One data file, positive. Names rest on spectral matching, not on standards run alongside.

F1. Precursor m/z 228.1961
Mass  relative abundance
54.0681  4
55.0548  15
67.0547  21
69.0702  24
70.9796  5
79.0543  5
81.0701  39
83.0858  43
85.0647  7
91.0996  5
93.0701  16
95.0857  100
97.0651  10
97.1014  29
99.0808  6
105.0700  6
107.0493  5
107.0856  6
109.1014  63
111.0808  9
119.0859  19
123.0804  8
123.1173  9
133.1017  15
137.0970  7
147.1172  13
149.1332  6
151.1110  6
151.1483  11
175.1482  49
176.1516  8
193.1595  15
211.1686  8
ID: Ion formula C13H26NO2+; adduct and structure open. Likely class: Fatty Acyls. tR 260 s.
Peaks: 55.0548 C4H7+; 67.0547 C5H7+; 69.0702 C5H9+; 79.0543 C6H7+; 81.0701 C6H9+; 83.0858 C6H11+; 85.0647 C5H9O+; 93.0701 C7H9+; 95.0857 C7H11+; 97.0651 C6H9O+; 97.1014 C7H13+; 99.0808 C6H11O+; 105.0700 C8H9+; 107.0493 C7H7O+; 107.0856 C8H11+; 109.1014 C8H13+; 111.0808 C7H11O+; 119.0859 C9H11+; 123.0804 C8H11O+; 123.1173 C9H15+; 133.1017 C10H13+ (C3H13NO2 lost); 147.1172 C11H15+ (C2H11NO2 lost); 149.1332 C11H17+ (C2H9NO2 lost); 151.1483 C11H19+ (C2H7NO2 lost); 175.1482 C13H19+ (2 H2O + NH3 lost); 193.1595 C13H21O+ (H2O + NH3 lost)

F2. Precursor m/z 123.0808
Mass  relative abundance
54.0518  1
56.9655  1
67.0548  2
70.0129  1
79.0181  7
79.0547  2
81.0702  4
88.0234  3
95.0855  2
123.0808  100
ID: C8H11O+; most likely C8H10O as [M+H]+. No structure assigned. tR 273 s.
Peaks: 67.0548 C5H7+ (C3H4O lost); 79.0181 C5H3O+ (C3H8 lost); 79.0547 C6H7+ (C2H4O lost); 81.0702 C6H9+ (C2H2O lost); 95.0855 C7H11+ (CO lost); 123.0808 C8H11O+ precursor

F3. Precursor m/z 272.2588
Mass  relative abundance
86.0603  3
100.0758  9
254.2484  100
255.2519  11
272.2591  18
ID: C16H34NO2+; most likely C16H33NO2 as [M+H]+. No structure assigned. tR 275 s.
Structure candidates for C16H33NO2 [M+H]+, most likely first: CCCCCCCCCCCCN1CCOC(O)C1 (in silico) 0.11; not listed 0.89
Peaks: 100.0758 C5H10NO+; 254.2484 C16H32NO+ (H2O lost); 272.2591 C16H34NO2+ precursor

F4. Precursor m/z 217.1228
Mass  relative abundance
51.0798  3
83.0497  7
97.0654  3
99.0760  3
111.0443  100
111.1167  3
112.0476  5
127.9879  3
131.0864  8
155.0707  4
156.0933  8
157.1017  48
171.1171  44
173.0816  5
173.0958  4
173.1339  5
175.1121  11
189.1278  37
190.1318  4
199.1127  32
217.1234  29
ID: Ion formula C14H17O2+; adduct and structure open. tR 276 s.
Peaks: 83.0497 C5H7O+; 111.0443 C6H7O2+; 131.0864 C10H11+ (C4H6O2 lost); 157.1017 C12H13+ (C2H4O2 lost); 171.1171 C13H15+ (CH2O2 lost); 173.0958 C12H13O+ (C2H4O lost); 173.1339 C13H17+ (CO2 lost); 175.1121 C12H15O+ (C2H2O lost); 189.1278 C13H17O+ (CO lost); 199.1127 C14H15O+ (H2O lost); 217.1234 C14H17O2+ precursor

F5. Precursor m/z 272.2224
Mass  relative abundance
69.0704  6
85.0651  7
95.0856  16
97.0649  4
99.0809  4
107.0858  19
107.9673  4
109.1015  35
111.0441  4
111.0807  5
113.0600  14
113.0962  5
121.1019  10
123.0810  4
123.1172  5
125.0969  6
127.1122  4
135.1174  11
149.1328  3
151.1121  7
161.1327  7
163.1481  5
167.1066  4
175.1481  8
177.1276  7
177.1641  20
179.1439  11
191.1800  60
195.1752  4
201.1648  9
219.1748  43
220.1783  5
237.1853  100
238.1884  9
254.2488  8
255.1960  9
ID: C15H30NO3+; most likely C15H26O3 as [M+NH4]+. No structure assigned. tR 286 s.
Peaks: 69.0704 C5H9+; 85.0651 C5H9O+; 95.0856 C7H11+; 97.0649 C6H9O+; 107.0858 C8H11+; 109.1015 C8H13+; 111.0807 C7H11O+; 113.0600 C6H9O2+; 113.0962 C7H13O+; 121.1019 C9H13+; 123.1172 C9H15+; 125.0969 C8H13O+; 135.1174 C10H15+; 161.1327 C12H17+; 163.1481 C12H19+; 175.1481 C13H19+ (C2H11NO3 lost); 177.1276 C12H17O+ (C3H13NO2 lost); 177.1641 C13H21+ (C2H9NO3 lost); 179.1439 C12H19O+ (C3H11NO2 lost); 191.1800 C14H23+ (CH7NO3 lost); 201.1648 C15H21+ (H9NO3 lost); 219.1748 C15H23O+ (2 H2O + NH3 lost); 237.1853 C15H25O2+ (H2O + NH3 lost); 255.1960 C15H27O3+ (NH3 lost)

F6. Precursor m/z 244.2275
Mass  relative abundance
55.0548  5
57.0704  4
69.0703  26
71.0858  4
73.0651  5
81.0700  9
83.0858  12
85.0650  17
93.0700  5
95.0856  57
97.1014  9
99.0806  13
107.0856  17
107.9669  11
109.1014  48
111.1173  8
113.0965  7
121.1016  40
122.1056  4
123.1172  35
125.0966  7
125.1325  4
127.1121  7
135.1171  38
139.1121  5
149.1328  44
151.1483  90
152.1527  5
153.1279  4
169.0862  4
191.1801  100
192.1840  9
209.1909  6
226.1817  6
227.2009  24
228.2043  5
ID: Ion formula C14H30NO2+; adduct and structure open. tR 305 s.
Peaks: 55.0548 C4H7+; 57.0704 C4H9+; 69.0703 C5H9+; 73.0651 C4H9O+; 81.0700 C6H9+; 83.0858 C6H11+; 85.0650 C5H9O+; 93.0700 C7H9+; 95.0856 C7H11+; 97.1014 C7H13+; 99.0806 C6H11O+; 107.0856 C8H11+; 109.1014 C8H13+; 111.1173 C8H15+; 113.0965 C7H13O+; 121.1016 C9H13+; 123.1172 C9H15+; 125.0966 C8H13O+; 125.1325 C9H17+; 127.1121 C8H15O+; 149.1328 C11H17+ (C3H13NO2 lost); 151.1483 C11H19+ (C3H11NO2 lost); 191.1801 C14H23+ (2 H2O + NH3 lost); 209.1909 C14H25O+ (H2O + NH3 lost); 227.2009 C14H27O2+ (NH3 lost)

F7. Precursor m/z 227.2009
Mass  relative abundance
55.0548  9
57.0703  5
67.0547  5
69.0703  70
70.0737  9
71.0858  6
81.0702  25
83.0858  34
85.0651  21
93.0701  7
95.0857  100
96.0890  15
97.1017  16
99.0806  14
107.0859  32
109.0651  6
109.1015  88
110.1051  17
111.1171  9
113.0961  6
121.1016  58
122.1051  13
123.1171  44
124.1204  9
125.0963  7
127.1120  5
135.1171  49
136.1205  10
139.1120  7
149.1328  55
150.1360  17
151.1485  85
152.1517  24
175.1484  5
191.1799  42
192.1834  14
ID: C14H27O2+; most likely C14H26O2 as [M+H]+. No structure assigned. tR 305 s.
Peaks: 55.0548 C4H7+; 57.0703 C4H9+; 67.0547 C5H7+; 69.0703 C5H9+; 71.0858 C5H11+; 81.0702 C6H9+; 83.0858 C6H11+; 85.0651 C5H9O+; 93.0701 C7H9+; 95.0857 C7H11+; 97.1017 C7H13+; 99.0806 C6H11O+; 107.0859 C8H11+; 109.0651 C7H9O+; 109.1015 C8H13+; 111.1171 C8H15+; 113.0961 C7H13O+; 121.1016 C9H13+; 123.1171 C9H15+; 125.0963 C8H13O+; 127.1120 C8H15O+; 139.1120 C9H15O+ (C5H12O lost); 149.1328 C11H17+ (C3H10O2 lost); 151.1485 C11H19+ (C3H8O2 lost); 175.1484 C13H19+ (CH8O2 lost); 191.1799 C14H23+ (2 H2O lost)

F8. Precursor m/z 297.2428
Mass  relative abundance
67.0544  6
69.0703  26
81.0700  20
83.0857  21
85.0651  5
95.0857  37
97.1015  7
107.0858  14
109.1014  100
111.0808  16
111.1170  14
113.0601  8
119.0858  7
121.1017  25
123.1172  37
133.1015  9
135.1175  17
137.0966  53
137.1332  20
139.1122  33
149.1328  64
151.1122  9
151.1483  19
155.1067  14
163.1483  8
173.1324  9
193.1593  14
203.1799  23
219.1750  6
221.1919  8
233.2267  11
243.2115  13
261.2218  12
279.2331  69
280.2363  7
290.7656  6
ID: Ion formula C18H33O3+; adduct and structure open. tR 341 s.
Peaks: 67.0544 C5H7+; 69.0703 C5H9+; 81.0700 C6H9+; 83.0857 C6H11+; 85.0651 C5H9O+; 95.0857 C7H11+; 97.1015 C7H13+; 107.0858 C8H11+; 109.1014 C8H13+; 111.0808 C7H11O+; 111.1170 C8H15+; 113.0601 C6H9O2+; 119.0858 C9H11+; 121.1017 C9H13+; 123.1172 C9H15+; 133.1015 C10H13+; 135.1175 C10H15+; 137.0966 C9H13O+; 137.1332 C10H17+; 139.1122 C9H15O+; 149.1328 C11H17+; 151.1122 C10H15O+; 151.1483 C11H19+; 155.1067 C9H15O2+; 163.1483 C12H19+; 193.1593 C13H21O+; 203.1799 C15H23+ (C3H10O3 lost); 219.1750 C15H23O+ (C3H10O2 lost); 233.2267 C17H29+ (CH2O2 + H2O lost); 243.2115 C18H27+ (3 H2O lost); 261.2218 C18H29O+ (2 H2O lost); 279.2331 C18H31O2+ (H2O lost)

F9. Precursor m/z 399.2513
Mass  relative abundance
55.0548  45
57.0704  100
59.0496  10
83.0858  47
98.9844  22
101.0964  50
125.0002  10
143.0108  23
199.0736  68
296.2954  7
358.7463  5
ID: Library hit: Tri(butoxyethyl)phosphate; C18H39O7P; [M+H]+; C(COCCCC)OP(=O)(OCCOCCCC)OCCOCCCC. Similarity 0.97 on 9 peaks. tR 358 s.
Peaks: 55.0548 C4H7+; 57.0704 C4H9+ (*CCCC); 59.0496 C3H7O+; 83.0858 C6H11+; 98.9844 H4O4P+; 101.0964 C6H13O+ (*CCOCCCC); 125.0002 C2H6O4P+; 143.0108 C2H8O5P+; 199.0736 C6H16O5P+

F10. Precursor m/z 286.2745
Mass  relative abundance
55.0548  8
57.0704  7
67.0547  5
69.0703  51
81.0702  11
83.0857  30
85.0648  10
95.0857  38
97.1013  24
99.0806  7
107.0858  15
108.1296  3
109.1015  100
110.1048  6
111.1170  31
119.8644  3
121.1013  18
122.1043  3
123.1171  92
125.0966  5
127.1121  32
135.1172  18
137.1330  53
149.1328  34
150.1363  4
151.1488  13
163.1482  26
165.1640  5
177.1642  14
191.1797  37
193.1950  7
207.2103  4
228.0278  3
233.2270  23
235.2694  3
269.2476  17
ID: Ion formula C17H36NO2+; adduct and structure open. tR 362 s.
Peaks: 55.0548 C4H7+; 57.0704 C4H9+; 67.0547 C5H7+; 69.0703 C5H9+; 81.0702 C6H9+; 83.0857 C6H11+; 85.0648 C5H9O+; 95.0857 C7H11+; 97.1013 C7H13+; 99.0806 C6H11O+; 107.0858 C8H11+; 109.1015 C8H13+; 111.1170 C8H15+; 121.1013 C9H13+; 123.1171 C9H15+; 125.0966 C8H13O+; 127.1121 C8H15O+; 135.1172 C10H15+; 137.1330 C10H17+; 149.1328 C11H17+; 151.1488 C11H19+; 191.1797 C14H23+ (C3H13NO2 lost); 193.1950 C14H25+ (C3H11NO2 lost); 233.2270 C17H29+ (2 H2O + NH3 lost); 269.2476 C17H33O2+ (NH3 lost)

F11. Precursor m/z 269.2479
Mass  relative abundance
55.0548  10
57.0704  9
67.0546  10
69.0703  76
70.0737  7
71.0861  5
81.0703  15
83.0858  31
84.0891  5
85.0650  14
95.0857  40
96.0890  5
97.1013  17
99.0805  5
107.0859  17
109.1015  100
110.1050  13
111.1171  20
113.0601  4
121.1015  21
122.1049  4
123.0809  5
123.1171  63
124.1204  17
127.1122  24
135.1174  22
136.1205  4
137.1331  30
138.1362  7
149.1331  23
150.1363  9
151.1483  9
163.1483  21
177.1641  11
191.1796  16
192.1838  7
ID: Ion formula C17H33O2+; adduct and structure open. tR 363 s.
Peaks: 55.0548 C4H7+; 57.0704 C4H9+; 67.0546 C5H7+; 69.0703 C5H9+; 71.0861 C5H11+; 81.0703 C6H9+; 83.0858 C6H11+; 85.0650 C5H9O+; 95.0857 C7H11+; 97.1013 C7H13+; 99.0805 C6H11O+; 107.0859 C8H11+; 109.1015 C8H13+; 111.1171 C8H15+; 113.0601 C6H9O2+; 121.1015 C9H13+; 123.0809 C8H11O+; 123.1171 C9H15+; 127.1122 C8H15O+; 135.1174 C10H15+; 137.1331 C10H17+; 151.1483 C11H19+; 191.1796 C14H23+ (C3H10O2 lost)

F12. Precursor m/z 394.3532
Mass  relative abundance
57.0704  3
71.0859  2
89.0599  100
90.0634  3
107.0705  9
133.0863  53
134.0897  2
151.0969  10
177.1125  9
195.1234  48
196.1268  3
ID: C21H48NO5+; most likely C21H44O5 as [M+NH4]+. No structure assigned. Likely class: Organooxygen compounds. tR 404 s.
Structure candidates for C21H44O5 [M+NH4]+, most likely first: 2-[2-[2-(2-tridecoxyethoxy)ethoxy]ethoxy]ethanol, CCCCCCCCCCCCCOCCOCCOCCOCCO 0.13; 2-[2-[2-(2-tridecan-7-yloxyethoxy)ethoxy]ethoxy]ethanol, CCCCCCC(CCCCCC)OCCOCCOCCOCCO 0.06; CCCCCCCCCCCC(C)OCCOCCOCCOCCO (in silico) 0.04; not listed 0.77
Peaks: 107.0705 C4H11O3+; 151.0969 C6H15O4+; 195.1234 C8H19O5+

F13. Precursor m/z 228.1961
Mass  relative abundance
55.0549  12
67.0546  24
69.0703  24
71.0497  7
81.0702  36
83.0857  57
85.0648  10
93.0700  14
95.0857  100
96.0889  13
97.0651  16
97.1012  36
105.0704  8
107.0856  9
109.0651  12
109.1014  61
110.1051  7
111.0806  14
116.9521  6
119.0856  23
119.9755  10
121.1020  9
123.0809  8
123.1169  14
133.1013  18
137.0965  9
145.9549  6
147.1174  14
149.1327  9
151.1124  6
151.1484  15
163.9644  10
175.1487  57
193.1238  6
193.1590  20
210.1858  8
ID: Ion formula C13H26NO2+; adduct and structure open. Likely class: Fatty Acyls. tR 443 s.
Peaks: 55.0549 C4H7+; 67.0546 C5H7+; 69.0703 C5H9+; 71.0497 C4H7O+; 81.0702 C6H9+; 83.0857 C6H11+; 85.0648 C5H9O+; 93.0700 C7H9+; 95.0857 C7H11+; 97.0651 C6H9O+; 97.1012 C7H13+; 105.0704 C8H9+; 107.0856 C8H11+; 109.0651 C7H9O+; 109.1014 C8H13+; 111.0806 C7H11O+; 119.0856 C9H11+; 121.1020 C9H13+; 123.0809 C8H11O+; 123.1169 C9H15+; 133.1013 C10H13+ (C3H13NO2 lost); 147.1174 C11H15+ (C2H11NO2 lost); 149.1327 C11H17+ (C2H9NO2 lost); 151.1124 C10H15O+ (C3H11NO lost); 151.1484 C11H19+ (C2H7NO2 lost); 175.1487 C13H19+ (2 H2O + NH3 lost); 193.1590 C13H21O+ (H2O + NH3 lost); 210.1858 C13H24NO+ (H2O lost)

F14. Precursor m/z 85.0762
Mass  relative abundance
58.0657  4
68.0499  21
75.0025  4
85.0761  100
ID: C4H9N2+; most likely C4H8N2 as [M+H]+. No structure assigned. tR 454 s.
Structure candidates for C4H8N2 [M+H]+, most likely first: 2-methylprop-2-enimidamide, C=C(C)C(=N)N 0.08; buta-1,3-diene-1,1-diamine, C=CC=C(N)N 0.03; not listed 0.89
Peaks: 58.0657 C3H8N+ (HCN lost); 68.0499 C4H6N+ (NH3 lost); 85.0761 C4H9N2+ precursor

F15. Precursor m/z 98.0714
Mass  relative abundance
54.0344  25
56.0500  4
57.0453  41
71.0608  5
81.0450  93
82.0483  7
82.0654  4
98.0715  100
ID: Ion formula C4H8N3+; adduct and structure open. tR 460 s.
Peaks: 54.0344 C3H4N+ (CH4N2 lost); 57.0453 C2H5N2+ (C2H3N lost); 71.0608 C3H7N2+ (HCN lost); 81.0450 C4H5N2+ (NH3 lost); 98.0715 C4H8N3+ precursor

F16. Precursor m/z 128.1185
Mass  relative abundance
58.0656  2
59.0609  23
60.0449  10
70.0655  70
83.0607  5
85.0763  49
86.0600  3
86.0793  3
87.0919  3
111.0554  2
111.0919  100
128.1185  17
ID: Ion formula C6H14N3+; adduct and structure open. tR 462 s.
Structure candidates for C6H13N3 [M+H]+, most likely first: 2-(2-methyl-4,5-dihydroimidazol-1-yl)ethanamine, CC1=NCCN1CCN 0.10; not listed 0.90
Peaks: 59.0609 C2H7N2+ (C4H7N lost); 70.0655 C4H8N+ (C2H6N2 lost); 83.0607 C4H7N2+ (C2H7N lost); 85.0763 C4H9N2+ (C2H5N lost); 111.0919 C6H11N2+ (NH3 lost); 128.1185 C6H14N3+ precursor

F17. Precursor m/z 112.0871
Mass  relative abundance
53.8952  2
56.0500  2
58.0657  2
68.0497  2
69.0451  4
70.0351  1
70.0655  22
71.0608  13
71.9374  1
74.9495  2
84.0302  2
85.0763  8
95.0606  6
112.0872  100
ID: Ion formula C5H10N3+; adduct and structure open. tR 462 s.
Peaks: 56.0500 C3H6N+ (C2H4N2 lost); 58.0657 C3H8N+ (C2H2N2 lost); 68.0497 C4H6N+ (CH4N2 lost); 69.0451 C3H5N2+ (C2H5N lost); 70.0655 C4H8N+ (CH2N2 lost); 71.0608 C3H7N2+ (C2H3N lost); 85.0763 C4H9N2+ (HCN lost); 95.0606 C5H7N2+ (NH3 lost); 112.0872 C5H10N3+ precursor

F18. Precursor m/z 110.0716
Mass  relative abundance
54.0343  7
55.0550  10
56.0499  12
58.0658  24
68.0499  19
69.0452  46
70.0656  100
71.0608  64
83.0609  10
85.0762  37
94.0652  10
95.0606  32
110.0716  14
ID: Ion formula C5H8N3+; adduct and structure open. tR 467 s.
Peaks: 54.0343 C3H4N+ (C2H4N2 lost); 55.0550 C4H7+ (CHN3 lost); 56.0499 C3H6N+ (C2H2N2 lost); 68.0499 C4H6N+ (CH2N2 lost); 69.0452 C3H5N2+ (C2H3N lost); 70.0656 C4H8N+ (CN2 lost); 71.0608 C3H7N2+ (C2HN lost); 83.0609 C4H7N2+ (HCN lost); 110.0716 C5H8N3+ precursor

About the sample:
Organism: Homo sapiens
MS platform: Q Exactive
Study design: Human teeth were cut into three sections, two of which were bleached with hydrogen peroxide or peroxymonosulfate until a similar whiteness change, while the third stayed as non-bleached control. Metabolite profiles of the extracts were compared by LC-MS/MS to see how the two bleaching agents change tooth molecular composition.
Treatment: no bleaching (control)
Method: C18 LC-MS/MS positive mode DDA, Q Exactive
Material: tooth crown (enamel and dentin)
Study: phase 3 300 human teeth samples
Tags: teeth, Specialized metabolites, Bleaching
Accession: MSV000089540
